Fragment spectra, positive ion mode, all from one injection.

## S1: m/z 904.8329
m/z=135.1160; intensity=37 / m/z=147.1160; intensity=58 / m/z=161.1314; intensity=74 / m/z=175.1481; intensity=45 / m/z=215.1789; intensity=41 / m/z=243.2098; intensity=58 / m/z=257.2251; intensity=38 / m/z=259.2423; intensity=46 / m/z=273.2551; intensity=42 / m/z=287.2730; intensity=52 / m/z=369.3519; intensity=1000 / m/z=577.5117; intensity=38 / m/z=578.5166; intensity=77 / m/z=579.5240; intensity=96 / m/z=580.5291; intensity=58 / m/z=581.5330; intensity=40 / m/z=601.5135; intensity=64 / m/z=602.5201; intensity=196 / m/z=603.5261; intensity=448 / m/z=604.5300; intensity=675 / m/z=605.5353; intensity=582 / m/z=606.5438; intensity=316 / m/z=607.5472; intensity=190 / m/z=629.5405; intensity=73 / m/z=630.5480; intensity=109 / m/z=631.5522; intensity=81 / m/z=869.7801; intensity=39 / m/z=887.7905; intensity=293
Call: Ion formula C57H110NO6+; adduct and structure open. Likely class: Glycerolipids. It comes off at 631 s.

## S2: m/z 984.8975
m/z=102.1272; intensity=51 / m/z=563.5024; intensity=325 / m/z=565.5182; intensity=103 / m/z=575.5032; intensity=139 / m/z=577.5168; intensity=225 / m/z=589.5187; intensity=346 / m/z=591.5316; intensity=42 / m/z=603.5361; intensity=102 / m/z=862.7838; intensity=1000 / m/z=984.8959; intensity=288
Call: Assigned ions: 862.7838 C54H104NO6+, 589.5187 C38H69O4+, 577.5168 C37H69O4+, 563.5024 C36H67O4+. Ion formula C63H118NO6+; adduct and structure open. Likely class: Glycerolipids. It comes off at 635 s.

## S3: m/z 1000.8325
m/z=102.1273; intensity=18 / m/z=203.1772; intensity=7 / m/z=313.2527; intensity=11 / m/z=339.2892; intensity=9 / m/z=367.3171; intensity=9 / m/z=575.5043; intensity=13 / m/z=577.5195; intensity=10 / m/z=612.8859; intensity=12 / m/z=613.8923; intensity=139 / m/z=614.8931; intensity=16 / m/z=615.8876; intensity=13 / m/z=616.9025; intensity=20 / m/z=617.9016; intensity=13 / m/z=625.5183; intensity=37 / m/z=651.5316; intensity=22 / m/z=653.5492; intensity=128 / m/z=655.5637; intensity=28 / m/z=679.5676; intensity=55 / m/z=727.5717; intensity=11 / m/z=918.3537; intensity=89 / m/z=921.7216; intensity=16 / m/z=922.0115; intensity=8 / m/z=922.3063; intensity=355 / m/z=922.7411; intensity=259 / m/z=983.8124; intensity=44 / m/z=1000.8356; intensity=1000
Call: [M+NH4]+ of TG 62:10, C65H106O6 (rule-based lipid annotation). It comes off at 632 s.

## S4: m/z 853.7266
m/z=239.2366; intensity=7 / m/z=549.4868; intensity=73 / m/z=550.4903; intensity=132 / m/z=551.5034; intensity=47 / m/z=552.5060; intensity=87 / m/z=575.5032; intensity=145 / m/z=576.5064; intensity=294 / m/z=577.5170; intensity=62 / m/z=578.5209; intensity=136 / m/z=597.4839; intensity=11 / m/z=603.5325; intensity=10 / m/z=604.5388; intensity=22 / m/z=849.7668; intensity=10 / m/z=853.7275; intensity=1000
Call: Ion formula probably C53H98NaO6+. It comes off at 625 s.

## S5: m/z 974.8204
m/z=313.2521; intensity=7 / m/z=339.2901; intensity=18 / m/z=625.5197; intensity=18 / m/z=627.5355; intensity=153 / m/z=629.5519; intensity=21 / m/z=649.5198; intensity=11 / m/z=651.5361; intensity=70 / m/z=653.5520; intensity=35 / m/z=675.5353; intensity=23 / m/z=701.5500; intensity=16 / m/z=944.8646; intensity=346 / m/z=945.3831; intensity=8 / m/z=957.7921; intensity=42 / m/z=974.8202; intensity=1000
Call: triacylglycerol; TG 60:9; C63H104O6; [M+NH4]+. Only the total of carbons and double bonds is known. It comes off at 627 s.

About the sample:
Species: Mus musculus
Study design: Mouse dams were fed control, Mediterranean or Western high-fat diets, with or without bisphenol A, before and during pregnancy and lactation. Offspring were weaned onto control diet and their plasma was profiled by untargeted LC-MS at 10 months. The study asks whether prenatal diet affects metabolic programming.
Material: plasma
Time: 10 months
Treatment: maternal Western high-fat diet, no BPA
Project: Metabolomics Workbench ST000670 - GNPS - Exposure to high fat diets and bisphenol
